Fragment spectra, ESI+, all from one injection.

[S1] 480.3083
[[89.0584 0.31] C4H9O2+ / [133.0852 0.32] C6H13O3+ / [155.0090 0.55] C3H8O5P+ / [165.0899 0.52] C10H13O2+ / [173.0197 0.20] C3H10O6P+ / [229.0498 0.32] / [297.2438 0.12] C21H31N+• / [308.2990 0.25] / [339.2908 1.00] / [340.2956 0.44] / [419.2421 0.18] / [462.2998 0.20] / [467.3672 0.34] / [480.3102 0.82] C23H47NO7P+ precursor]
Annotation?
lysophosphatidylethanolamine; LPE 18:1; C23H46NO7P; [M+H]+. It comes off at 5.9 min.

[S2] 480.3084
[[97.1039 0.14] / [155.0103 0.29] C3H8O5P+ / [165.0902 0.42] C10H13O2+ / [173.0168 0.17] / [243.1369 0.12] C16H19O2+ / [308.2952 0.20] C20H38NO+ loss of C3H9O6P / [309.3056 0.14] / [339.2876 1.00] C21H39O3+ loss of C2H8NO4P / [340.2897 0.32] / [419.2519 0.12] C21H40O6P+ loss of C2H7NO / [443.3474 0.14] / [462.3047 0.38] / [467.3575 0.16] / [480.3094 0.80] C23H47NO7P+ precursor]
What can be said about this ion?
lysophosphatidylethanolamine; LPE 18:1; C23H46NO7P; [M+H]+. It comes off at 5.9 min.

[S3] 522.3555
[[104.1062 0.22] C5H14NO+ / [124.9985 0.09] C2H6O4P+ / [133.1019 0.05] / [149.1300 0.03] / [184.0723 0.69] C5H15NO4P+ / [203.1807 0.05] / [343.2212 0.06] C15H36O6P+ loss of C11H17NO / [383.2428 0.06] / [403.2443 0.05] / [443.2701 0.04] / [463.2714 0.10] / [465.2392 0.05] / [504.3427 0.06] C26H51NO6P+ loss of H2O / [522.3555 1.00] C26H53NO7P+ precursor]
Best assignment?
LPC 18:1, C26H52NO7P, [M+H]+; lysophosphatidylcholine by its class-specific fragments. Double-bond position and branching are not determined. It comes off at 6.0 min.

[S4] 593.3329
[[180.1012 0.44] C10H14NO2+ / [181.1040 0.05] / [242.1401 0.02] / [271.1427 0.06] C16H19N2O2+ / [273.1598 0.05] C16H21N2O2+ / [299.1383 1.00] C17H19N2O3+ / [300.1420 0.24] / [301.1539 0.73] C17H21N2O3+ / [302.1580 0.16] / [305.1844 0.24] C17H25N2O3+ / [306.1888 0.06] / [591.3187 0.16] / [591.3743 0.08] / [593.3315 0.12] C33H45N4O6+ precursor]
Annotation?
Likely formula C33H44N4O6 ([M+H]+, ion C33H45N4O6+). Class: Tetrapyrroles and derivatives. It comes off at 6.0 min.
Structure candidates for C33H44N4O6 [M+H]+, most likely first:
  CCC1=C(C)C(Cc2[nH]c(Cc3[nH]c(CC4NC(=O)C(C)C4CC)c(C)c3CCC(=O)O)c(CCC(=O)O)c2C)=NC1=O (30%)
  CCC1=C(C)C(Cc2[nH]c(Cc3[nH]c(CC4NC(=O)C(CC)=C4C)c(C)c3CCC(=O)O)c(CCC(=O)O)c2C)NC1=O (6%)
  other (64%)

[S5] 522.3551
[[86.0962 0.08] C5H12N+ / [104.1068 0.40] C5H14NO+ / [124.9994 0.12] C2H6O4P+ / [184.0720 0.93] C5H15NO4P+ / [185.0765 0.07] / [203.1793 0.07] C15H23+ / [258.1146 0.05] / [343.2187 0.06] / [383.2491 0.06] / [403.2457 0.09] / [442.2814 0.04] / [463.2677 0.11] / [465.2511 0.07] / [522.3546 1.00] C26H53NO7P+ precursor]
Best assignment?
lysophosphatidylcholine; LPC 18:1; C26H52NO7P; [M+H]+. It comes off at 6.0 min.

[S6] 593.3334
[[180.1009 0.44] C10H14NO2+ / [181.1039 0.03] / [271.1433 0.05] C16H19N2O2+ / [273.1613 0.07] C21H21+ / [299.1382 0.89] C17H19N2O3+ / [300.1416 0.19] / [301.1543 1.00] C17H21N2O3+ / [302.1570 0.16] / [303.1622 0.03] / [305.1848 0.27] C17H25N2O3+ / [306.1888 0.05] / [591.3145 0.15] / [591.3693 0.10] / [593.3332 0.17] C33H45N4O6+ precursor]
What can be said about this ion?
Likely formula C33H44N4O6 ([M+H]+, ion C33H45N4O6+). Class: Tetrapyrroles and derivatives. It comes off at 6.0 min.
Structure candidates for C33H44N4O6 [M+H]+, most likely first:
  CCC1=C(C)C(Cc2[nH]c(Cc3[nH]c(CC4NC(=O)C(C)C4CC)c(C)c3CCC(=O)O)c(CCC(=O)O)c2C)=NC1=O (30%)
  CCC1=C(C)C(Cc2[nH]c(Cc3[nH]c(CC4NC(=O)C(CC)=C4C)c(C)c3CCC(=O)O)c(CCC(=O)O)c2C)NC1=O (6%)
  other (64%)

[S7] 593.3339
[[180.1012 0.36] C10H14NO2+ / [181.1030 0.05] / [273.1593 0.05] C16H21N2O2+ / [299.1387 0.49] C17H19N2O3+ / [300.1419 0.12] / [301.1543 1.00] C17H21N2O3+ / [302.1577 0.19] / [303.1648 0.04] / [305.1852 0.23] C17H25N2O3+ / [306.1881 0.04] / [542.3210 0.04] / [591.3227 0.09] / [591.3734 0.07] / [593.3372 0.16] C33H45N4O6+ precursor]
What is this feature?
Likely formula C33H44N4O6 ([M+H]+, ion C33H45N4O6+). Class: Tetrapyrroles and derivatives. It comes off at 6.0 min.
Structure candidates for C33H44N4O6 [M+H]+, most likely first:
  CCC1=C(C)C(Cc2[nH]c(Cc3[nH]c(CC4NC(=O)C(C)C4CC)c(C)c3CCC(=O)O)c(CCC(=O)O)c2C)=NC1=O (30%)
  CCC1=C(C)C(Cc2[nH]c(Cc3[nH]c(CC4NC(=O)C(CC)=C4C)c(C)c3CCC(=O)O)c(CCC(=O)O)c2C)NC1=O (6%)
  other (64%)

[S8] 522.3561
[[104.1058 0.16] C5H14NO+ / [119.0863 0.07] / [125.0008 0.07] / [135.0789 0.06] C9H11O+ / [184.0730 0.77] C5H15NO4P+ / [185.0758 0.15] / [203.1808 0.29] / [204.1826 0.08] / [251.0718 0.07] / [403.2439 0.11] / [443.2656 0.12] / [463.2694 0.20] / [465.2576 0.08] / [522.3538 1.00] C26H53NO7P+ precursor]
Which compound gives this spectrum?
Lipid: LPC 18:1 (C26H52NO7P, [M+H]+). It comes off at 6.0 min.

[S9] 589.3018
[[180.1008 0.51] C10H14NO2+ / [227.2009 0.13] C14H27O2+ / [229.1964 0.09] / [271.1438 0.06] C16H19N2O2+ / [273.1590 0.09] C16H21N2O2+ / [289.2166 0.08] C19H29O2+ / [299.1392 0.99] C17H19N2O3+ / [300.1417 0.20] / [301.1544 1.00] C17H21N2O3+ / [302.1527 0.05] C21H20NO+ / [303.1709 0.14] C20H21N3+• / [305.1863 0.19] C17H25N2O3+ / [529.3065 0.06] / [589.3015 0.08] C33H41N4O6+ precursor]
Identity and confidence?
Likely formula C33H40N4O6 ([M+H]+, ion C33H41N4O6+). Class: Tetrapyrroles and derivatives. It comes off at 6.0 min.
Structure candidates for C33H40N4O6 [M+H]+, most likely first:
  C=CC1=C(C)C(Cc2[nH]c(Cc3[nH]c(CC4NC(=O)C(C)=C4C=C)c(C)c3CCC(=O)O)c(CCC(=O)O)c2C)NC1=O (30%)
  other (70%)

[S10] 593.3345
[[180.1017 0.29] C10H14NO2+ / [181.1042 0.04] / [273.1600 0.06] C16H21N2O2+ / [299.1394 0.22] / [300.1418 0.07] / [301.1545 1.00] C17H21N2O3+ / [302.1574 0.19] / [303.1653 0.05] C12H23N4O5+ / [305.1874 0.15] C22H25O+ / [306.1888 0.03] / [542.3232 0.04] / [591.3140 0.05] / [591.3741 0.07] / [593.3324 0.13] C33H45N4O6+ precursor]
What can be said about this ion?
Likely formula C33H44N4O6 ([M+H]+, ion C33H45N4O6+). Class: Tetrapyrroles and derivatives. It comes off at 6.0 min.
Structure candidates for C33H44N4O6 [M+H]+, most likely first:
  CCC1=C(C)C(Cc2[nH]c(Cc3[nH]c(CC4NC(=O)C(C)C4CC)c(C)c3CCC(=O)O)c(CCC(=O)O)c2C)=NC1=O (30%)
  CCC1=C(C)C(Cc2[nH]c(Cc3[nH]c(CC4NC(=O)C(CC)=C4C)c(C)c3CCC(=O)O)c(CCC(=O)O)c2C)NC1=O (6%)
  other (64%)

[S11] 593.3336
[[133.0848 0.04] / [180.1007 0.27] C10H14NO2+ / [181.1072 0.03] / [273.1588 0.05] C16H21N2O2+ / [299.1381 0.10] C17H19N2O3+ / [300.1400 0.03] / [301.1544 1.00] C17H21N2O3+ / [302.1568 0.19] / [303.1646 0.06] C12H23N4O5+ / [305.1848 0.16] C17H25N2O3+ / [306.1871 0.03] / [591.3150 0.07] / [591.3730 0.09] / [593.3305 0.16] C33H45N4O6+ precursor]
Which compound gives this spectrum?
Likely formula C33H44N4O6 ([M+H]+, ion C33H45N4O6+). Class: Tetrapyrroles and derivatives. It comes off at 6.0 min.
Structure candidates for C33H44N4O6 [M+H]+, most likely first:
  Urobilinogen, CCC1=C(C)C(Cc2[nH]c(Cc3[nH]c(CC4NC(=O)C(C)=C4CC)c(C)c3CCC(=O)O)c(CCC(=O)O)c2C)NC1=O (45%)
  other (55%)

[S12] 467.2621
[[95.0853 0.04] C7H11+ / [135.1159 0.06] C10H15+ / [205.1929 0.03] / [227.1998 0.34] C14H27O2+ / [228.2063 0.05] / [345.2377 0.04] C20H34NaO3+ loss of C3H6O5 / [347.2212 0.10] C21H31O4+ loss of C2H9NaO4 / [405.2629 0.04] / [407.2419 0.23] C23H35O6+ loss of H5NaO2 / [408.2419 0.06] / [464.3075 0.12] / [465.2813 0.12] / [465.3539 0.04] / [467.2623 1.00] C23H40NaO8+ precursor]
Best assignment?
Likely formula C23H40O8 ([M+Na]+, ion C23H40NaO8+). It comes off at 6.4 min.

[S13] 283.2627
[[83.0853 0.29] C6H11+ / [85.1016 0.30] C6H13+ loss of C12H22O2 / [95.0853 0.25] C7H11+ loss of C11H24O2 / [97.1007 0.36] C7H13+ loss of C11H22O2 / [109.1007 0.24] C8H13+ loss of C10H22O2 / [125.0960 0.23] C8H13O+ loss of C10H22O / [135.1165 0.56] C10H15+ loss of C8H20O2 / [139.1108 0.29] C9H15O+ loss of C9H20O / [149.1317 0.40] C11H17+ loss of C7H18O2 / [153.1261 0.27] C10H17O+ loss of C8H18O / [247.2408 0.71] C18H31+ loss of 2 H2O / [265.2506 1.00] C18H33O+ loss of H2O / [266.2548 0.31] / [283.2634 0.25] C18H35O2+ precursor]
Annotation?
Ion formula C18H35O2+; adduct and structure open. It comes off at 6.4 min.

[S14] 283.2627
[[81.0687 0.23] C6H9+ / [83.0852 0.30] C6H11+ / [85.1008 0.27] C6H13+ loss of C12H22O2 / [97.1002 0.26] C7H13+ loss of C11H22O2 / [121.1004 0.29] C9H13+ loss of C9H22O2 / [135.1155 0.52] C10H15+ loss of C8H20O2 / [139.1111 0.32] C9H15O+ loss of C9H20O / [149.1308 0.35] C11H17+ loss of C7H18O2 / [153.1266 0.40] C10H17O+ loss of C8H18O / [167.1427 0.25] C11H19O+ loss of C7H16O / [177.1640 0.23] / [181.1587 0.28] C12H21O+ loss of C6H14O / [247.2411 1.00] C18H31+ loss of 2 H2O / [265.2521 0.94] C18H33O+ loss of H2O]
What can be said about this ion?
Ion formula C18H35O2+; adduct and structure open. It comes off at 6.4 min.

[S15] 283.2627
[[83.0862 0.40] / [85.1008 0.36] C6H13+ loss of C12H22O2 / [97.1002 0.30] C7H13+ loss of C11H22O2 / [111.0795 0.27] C7H11O+ loss of C11H24O / [115.0740 0.24] C6H11O2+ loss of C12H24 / [121.1002 0.23] C9H13+ loss of C9H22O2 / [135.1169 0.25] C10H15+ loss of C8H20O2 / [139.1120 0.25] C9H15O+ loss of C9H20O / [167.1416 0.19] C11H19O+ loss of C7H16O / [177.1654 0.29] / [247.2417 0.63] C18H31+ loss of 2 H2O / [265.2513 1.00] C18H33O+ loss of H2O / [266.2563 0.30] / [283.2643 0.20] C18H35O2+ precursor]
Best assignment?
Ion formula C18H35O2+; adduct and structure open. It comes off at 6.5 min.

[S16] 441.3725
[[95.0842 0.25] C7H11+ / [135.1167 0.35] C10H15+ / [161.1309 0.17] C12H17+ / [163.1485 0.17] / [187.1492 0.17] / [195.1721 0.16] C13H23O+ / [203.1803 0.18] / [207.1720 0.20] C14H23O+ / [219.1764 0.19] / [221.1868 0.19] / [423.3609 0.89] C30H47O+ loss of H2O / [424.3681 0.19] C30H48O+• / [439.2636 0.49] / [441.3734 1.00] C30H49O2+ precursor]
Annotation?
Ion formula C30H49O2+; adduct and structure open. It comes off at 6.5 min.
Structure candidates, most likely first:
  Soyaspongenol C, CC1(C)C=CC2(C)CCC3(C)C(=CCC4C5(C)CCC(O)C(C)(CO)C5CCC43C)C2C1 as [M+H]+ (7%)
  Protopanaxatriol, CC(C)=CCCC(C)(O)C1CCC2(C)C1C(O)CC1C3(C)CCC(O)C(C)(C)C3C(O)CC12C as [M+H-2H2O]+ (7%)
  allobetulone, CC1(C)CCC23CCC4(C)C(CCC5C6(C)CCC(=O)C(C)(C)C6CCC54C)C2C1OC3 as [M+H]+ (5%)
  Karounidiol, CC1(CO)CCC2(C)CCC3(C)C4=CCC5C(C)(CCC(O)C5(C)C)C4=CCC3(C)C2C1 as [M+H]+ (3%)
  other (78%)

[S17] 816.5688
[[89.0590 0.04] / [143.1053 0.03] / [157.1216 0.02] / [171.1376 1.00] C10H19O2+ / [172.1404 0.09] / [199.1302 0.04] / [199.1707 0.03] / [816.5681 0.48] C40H82NO15+ precursor]
Which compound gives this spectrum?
Likely formula C40H78O15 ([M+NH4]+, ion C40H82NO15+). It comes off at 7.0 min.
Structure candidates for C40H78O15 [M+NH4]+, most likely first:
  CCCCCCCC(=O)OCCOCCOCCOCCOCCOCCOCCOCCOCCOCCOCCOCCOC(=O)CCCCCCC (43%)
  CCCCCCCCCC(=O)OCCOCCOCCOCCOCCOCCOCCOCCOCCOCCOCCOCCOC(=O)CCCCC (12%)
  CCCCC(CC)C(=O)OCCOCCOCCOCCOCCOCCOCCOCCOCCOCCOCCOCCOC(=O)C(CC)CCCC (11%)
  CCCCCCCC(=O)OCCOCCOCCOCCOCCOCCOCCOCCOCCOCCOCCOCCOC(=O)C(CC)CCCC (9%)
  other (25%)

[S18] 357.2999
[[83.0843 0.14] C6H11+ / [95.0849 0.11] C7H11+ / [97.1009 0.12] C7H13+ / [109.1059 0.11] / [111.1187 0.20] / [115.0767 0.11] / [121.1026 0.29] / [125.0956 0.16] C8H13O+ / [247.2394 0.47] C18H31+ loss of C3H10O4 / [265.2525 1.00] C18H33O+ loss of C3H8O3 / [266.2588 0.25] / [339.2885 0.46] C21H39O3+ loss of H2O / [355.2559 0.15] / [357.3005 0.16] C21H41O4+ precursor]
Which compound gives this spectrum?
Likely formula C21H40O4 ([M+H]+, ion C21H41O4+). It comes off at 7.2 min.

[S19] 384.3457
[[83.0840 0.10] / [97.0612 0.08] / [97.1008 0.10] C7H13+ / [111.1141 0.05] / [169.1017 0.04] / [175.1472 0.06] C13H19+ / [203.1249 0.04] / [226.2188 0.06] / [233.2290 0.05] / [293.2062 0.05] / [309.2992 0.06] / [321.3203 0.09] / [338.3408 1.00] C22H44NO+ loss of CH2O2 / [339.3468 0.28]]
Best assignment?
Ion formula C23H46NO3+; adduct and structure open. It comes off at 7.7 min.
Structure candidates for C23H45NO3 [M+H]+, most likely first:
  Serinolamide A, CCCCCCCCCCCCCC=CCCC(=O)N(C)C(CO)COC (7%)
  5-(octadecylamino)-5-oxopentanoic acid, CCCCCCCCCCCCCCCCCCNC(=O)CCCC(=O)O (4%)
  other (89%)

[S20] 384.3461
[[81.0662 0.13] / [97.0652 0.15] C6H9O+ / [108.0470 0.10] / [114.0879 0.15] / [116.0668 0.09] / [142.1204 0.08] / [167.1433 0.08] C11H19O+ / [198.1823 0.10] / [263.2365 0.09] / [303.2972 0.10] / [321.3155 0.20] C22H41O+ loss of CH5NO2 / [338.3400 1.00] C22H44NO+ loss of CH2O2 / [339.0519 0.10] / [339.3455 0.46]]
Annotation?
Ion formula C23H46NO3+; adduct and structure open. It comes off at 7.7 min.

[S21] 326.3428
[[85.1037 0.04] / [121.0974 0.03] / [125.1319 0.03] / [262.8858 0.03] / [284.2224 0.04] / [284.2457 0.03] / [284.2944 1.00] C18H38NO+ loss of C3H6 / [284.8781 0.02] / [285.2727 0.03] / [285.3017 0.11] / [286.3020 0.05] / [290.1961 0.02] / [324.3241 0.05] / [326.3404 0.33] C21H44NO+ precursor]
What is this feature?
Likely formula C21H43NO ([M+H]+, ion C21H44NO+). Class: Fatty Acyls. It comes off at 8.4 min.
Structure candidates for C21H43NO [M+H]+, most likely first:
  N-propan-2-yloctadecanamide, CCCCCCCCCCCCCCCCCC(=O)NC(C)C (33%)
  16-methyl-N-propan-2-ylheptadecanamide, CC(C)CCCCCCCCCCCCCCC(=O)NC(C)C (3%)
  other (64%)

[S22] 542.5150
[[87.0444 0.06] C4H7O2+ / [203.1253 0.05] / [240.2673 0.07] C16H34N+ / [252.2704 0.07] / [256.2596 0.07] / [270.2780 0.20] C17H36NO+ / [288.2928 0.07] / [506.4940 0.10] C33H64NO2+ loss of 2 H2O / [507.4938 0.05] / [522.4950 0.05] / [524.5010 0.58] C33H66NO3+ loss of H2O / [525.5076 0.22] / [540.5101 0.07] / [542.5155 1.00] C33H68NO4+ precursor]
What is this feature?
Likely formula C33H67NO4 ([M+H]+, ion C33H68NO4+). Class: Sphingolipids. It comes off at 9.0 min.

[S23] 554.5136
[[252.2694 0.12] / [253.2147 0.27] C16H29O2+ / [254.2839 0.11] C17H36N+ / [266.2825 0.18] C18H36N+ / [270.2783 0.18] C17H36NO+ / [284.2948 0.27] C18H38NO+ / [285.2964 0.11] / [518.4941 0.09] / [520.5106 0.12] / [536.5017 1.00] C34H66NO3+ loss of H2O / [537.5051 0.28] / [538.5178 0.55] / [539.5194 0.14] / [554.5139 0.92] C34H68NO4+ precursor]
Best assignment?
Likely formula C34H67NO4 ([M+H]+, ion C34H68NO4+). Class: Sphingolipids. It comes off at 9.3 min.

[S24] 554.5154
[[253.2155 0.20] / [266.2839 0.15] C18H36N+ / [270.2403 0.15] C16H32NO2+ / [270.2783 0.14] / [284.2935 0.27] C18H38NO+ / [285.3008 0.08] / [518.4886 0.09] C34H64NO2+ loss of 2 H2O / [520.5081 0.05] / [521.5189 0.05] / [536.5023 1.00] C34H66NO3+ loss of H2O / [537.5073 0.42] / [538.5188 0.52] / [539.5152 0.06] / [554.5167 0.95] C34H68NO4+ precursor]
Identity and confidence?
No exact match. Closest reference: Cer 30:0;O2 ([M+H]+ 484.4724), shifted by +70.0419 (+C4H6O). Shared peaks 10, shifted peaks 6. Likely C34H67NO4, observed as [M+H]+. Treat the relationship as a lead only. It comes off at 9.3 min.

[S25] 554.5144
[[252.2684 0.11] C17H34N+ / [253.2159 0.21] C16H29O2+ / [266.2857 0.35] / [270.2466 0.15] / [270.2786 0.09] C17H36NO+ / [284.2942 0.44] C18H38NO+ / [285.2974 0.10] / [518.4939 0.15] C34H64NO2+ loss of 2 H2O / [520.5086 0.13] / [536.5035 1.00] C34H66NO3+ loss of H2O / [537.5076 0.37] / [538.5162 0.61] / [539.5206 0.25] / [554.5154 0.83] C34H68NO4+ precursor]
Best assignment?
Likely formula C34H67NO4 ([M+H]+, ion C34H68NO4+). Class: Sphingolipids. It comes off at 9.3 min.

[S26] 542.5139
[[97.1007 0.04] C7H13+ / [240.2671 0.08] C16H34N+ / [252.2673 0.27] C17H34N+ / [253.2702 0.07] / [270.2791 0.39] C17H36NO+ / [272.2566 0.10] C16H34NO2+ / [312.2507 0.08] / [313.2547 0.04] / [330.2614 0.07] C18H36NO4+ / [506.4948 0.07] / [524.5043 0.95] C33H66NO3+ loss of H2O / [525.5081 0.29] / [526.5129 0.07] / [542.5156 1.00] C33H68NO4+ precursor]
Best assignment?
Likely formula C33H67NO4 ([M+H]+, ion C33H68NO4+). Class: Sphingolipids. It comes off at 9.4 min.

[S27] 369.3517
[[95.0836 0.08] / [109.1001 0.12] C8H13+ / [121.1016 0.07] C9H13+ / [123.1172 0.08] C9H15+ / [135.1163 0.11] C10H15+ / [147.1162 0.17] C11H15+ / [151.1479 0.05] C11H19+ / [161.1317 0.19] C12H17+ / [175.1488 0.05] / [203.1746 0.05] / [215.1745 0.05] / [219.2100 0.04] C16H27+ loss of C11H18 / [233.2254 0.05] C17H29+ loss of C10H16 / [369.3512 1.00] C27H45+ precursor]
What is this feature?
Ion formula C27H45+; adduct and structure open. Class: Steroids and steroid derivatives. It comes off at 9.6 min.

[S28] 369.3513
[[95.0846 0.06] C7H11+ / [97.1022 0.06] / [109.1001 0.11] C8H13+ / [121.1019 0.09] / [123.1171 0.06] C9H15+ / [135.1169 0.06] C10H15+ / [147.1164 0.21] C11H15+ / [149.1321 0.05] C11H17+ / [161.1315 0.18] C12H17+ / [175.1478 0.09] C13H19+ loss of C14H26 / [203.1766 0.04] / [243.2131 0.06] / [273.2594 0.05] / [369.3508 1.00] C27H45+ precursor]
Annotation?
Ion formula C27H45+; adduct and structure open. Class: Steroids and steroid derivatives. It comes off at 9.6 min.

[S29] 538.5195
[[87.0433 0.03] / [123.1144 0.03] / [236.2377 0.04] / [252.2684 0.09] C17H34N+ / [253.2699 0.04] / [264.2681 1.00] C18H34N+ / [265.2700 0.16] / [282.2769 0.21] C18H36NO+ / [283.2815 0.08] / [299.3043 0.03] / [502.4978 0.06] C34H64NO+ loss of 2 H2O / [520.5104 0.52] / [521.5116 0.17] / [522.5145 0.04]]
Which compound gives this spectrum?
Head-group and chain ions give ceramide: Cer 18:1;O2/16:0, C34H67NO3, [M+H]+. It comes off at 9.8 min.

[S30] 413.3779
[[79.0551 0.01] / [81.0691 0.01] C6H9+ / [83.0492 0.01] C5H7O+ / [85.0986 0.01] / [95.0849 0.01] C7H11+ / [97.0639 0.09] C6H9O+ / [109.0638 0.10] C7H9O+ / [135.1166 0.01] C10H15+ / [201.1670 0.01] / [395.3698 0.02] / [411.2017 0.01] / [411.2403 0.01] / [411.3033 0.01] / [413.3784 1.00] C29H49O+ precursor]
Identity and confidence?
Ion formula C29H49O+; adduct and structure open. Class: Steroids and steroid derivatives. It comes off at 9.9 min.
Structure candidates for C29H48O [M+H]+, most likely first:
  CCC1CC2=CC(=O)CCC2(C)C2CCC3(C)C(C(C)CCCC(C)C)CCC3C12 (13%)
  CC(C)CCCC(C)C1CCC2C3C(CCC12C)C1(C)CCC(=O)C=C1CC3(C)C (6%)
  other (81%)

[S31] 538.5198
[[252.2685 0.14] C17H34N+ / [253.2638 0.02] / [264.2677 1.00] C18H34N+ / [265.2706 0.17] / [266.2666 0.02] / [281.3015 0.02] / [282.2795 0.19] C18H36NO+ / [283.2806 0.07] / [285.0133 0.03] / [299.3015 0.05] / [520.5063 0.60] C34H66NO2+ loss of H2O / [521.5113 0.15] / [522.5124 0.06]]
Which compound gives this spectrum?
Fragments are those of a ceramide. Mass fits Cer 18:1;O2/16:0, C34H67NO3, as [M+H]+. It comes off at 9.9 min.

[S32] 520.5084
[[135.1152 0.08] C10H15+ / [252.2609 0.10] / [257.2679 0.06] / [264.2675 1.00] C18H34N+ / [265.2731 0.19] / [282.2788 0.19] C18H36NO+ / [286.3176 0.07] / [375.2018 0.06] / [481.2653 0.06] / [502.5056 0.11] / [506.5320 0.08] / [517.3243 0.18] / [518.3135 0.07] / [520.5063 0.67] C34H66NO2+ precursor]
Annotation?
Ion formula C34H66NO2+; adduct and structure open. Class: Sphingolipids. It comes off at 9.9 min.

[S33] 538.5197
[[135.1166 0.03] / [236.2346 0.03] / [252.2682 0.15] C17H34N+ / [264.2678 1.00] C18H34N+ / [265.2711 0.25] / [282.2794 0.23] C18H36NO+ / [283.2836 0.05] / [299.3035 0.03] / [490.5020 0.06] / [502.4982 0.07] C34H64NO+ loss of 2 H2O / [520.4288 0.03] / [520.5093 0.75] C34H66NO2+ loss of H2O / [521.5135 0.30] / [538.5161 0.03] C34H68NO3+ precursor]
What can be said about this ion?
Head-group and chain ions give ceramide: Cer 18:1;O2/16:0, C34H67NO3, [M+H]+. It comes off at 9.9 min.

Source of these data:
Source: Homo sapiens
Acquired on: maXis
Study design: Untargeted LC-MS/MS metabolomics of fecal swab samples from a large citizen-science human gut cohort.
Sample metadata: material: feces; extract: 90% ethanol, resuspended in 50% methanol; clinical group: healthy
Dataset: AmericanGut3K dataset
